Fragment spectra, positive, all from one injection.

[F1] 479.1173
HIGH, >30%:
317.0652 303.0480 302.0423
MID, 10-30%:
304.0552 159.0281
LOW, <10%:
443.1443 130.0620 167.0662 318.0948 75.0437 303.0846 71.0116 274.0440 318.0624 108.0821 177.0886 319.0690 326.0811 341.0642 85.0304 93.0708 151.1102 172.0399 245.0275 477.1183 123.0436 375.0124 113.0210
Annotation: Composition C22H23O12+; not identified further. Likely class: Flavonoids. Elutes at 507 s.
Peak assignments: 341.0642 C18H13O7+ loss of C4H10O5 | 317.0652 C16H13O7+ loss of C6H10O5 | 303.0846 C16H15O6+ loss of C6H8O6 | 303.0480 C15H11O7+ loss of C7H12O5 | 302.0423 C15H10O7+• | 245.0275 C9H9O8+ | 159.0281 C6H7O5+ | 123.0436 C7H7O2+ | 75.0437 C3H7O2+

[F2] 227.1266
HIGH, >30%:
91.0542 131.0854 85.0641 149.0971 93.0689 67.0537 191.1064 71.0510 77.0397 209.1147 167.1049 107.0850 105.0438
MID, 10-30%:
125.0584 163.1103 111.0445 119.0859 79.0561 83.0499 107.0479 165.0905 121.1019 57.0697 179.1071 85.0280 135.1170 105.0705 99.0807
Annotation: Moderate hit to 12-hydroxyjasmonic acid, O=C(O)CC1CCC(=O)C1CC=CCCO; C12H18O4 as [M+H]+. The formula is firmer than the structure. Elutes at 331 s.
Peak assignments: 191.1064 C12H15O2+ loss of 2 H2O | 165.0905 C10H13O2+ loss of C2H6O2 | 135.1170 C10H15+ loss of C2H4O4 | 131.0854 C10H11+ loss of C2H8O4 | 121.1019 C9H13+ loss of C3H6O4 | 119.0859 C9H11+ loss of C3H8O4 | 111.0445 C6H7O2+ loss of C6H12O2 | 107.0850 C8H11+ loss of C4H8O4 | 105.0705 C8H9+ loss of C4H10O4 | 93.0689 C7H9+ loss of C5H10O4 | 91.0542 C7H7+ loss of C5H12O4 | 85.0641 C5H9O+ loss of C7H10O3 | 83.0499 C5H7O+ loss of C7H12O3

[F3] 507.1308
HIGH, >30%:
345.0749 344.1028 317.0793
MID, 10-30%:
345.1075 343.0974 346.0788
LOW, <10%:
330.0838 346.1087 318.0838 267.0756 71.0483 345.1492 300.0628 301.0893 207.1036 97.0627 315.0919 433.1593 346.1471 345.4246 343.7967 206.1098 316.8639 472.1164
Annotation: Unknown. Elutes at 853 s.

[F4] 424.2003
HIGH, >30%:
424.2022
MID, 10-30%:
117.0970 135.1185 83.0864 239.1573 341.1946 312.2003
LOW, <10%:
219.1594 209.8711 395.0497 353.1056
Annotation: No confident match or formula. Elutes at 946 s.

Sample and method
Sample origin: Nepenthes x ventrata
Instrument: Bruker Daltonics maXis series
Sample: extract: polar (methanol buffer); method: concentrated injection, positive mode; material: leaf blade; time: 72 h; treatment: fed Drosophila melanogaster
Study: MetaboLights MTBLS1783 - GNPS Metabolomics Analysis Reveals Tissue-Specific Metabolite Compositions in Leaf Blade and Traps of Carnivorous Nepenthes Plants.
Keywords: GNPS Metabolomics MetaboLights
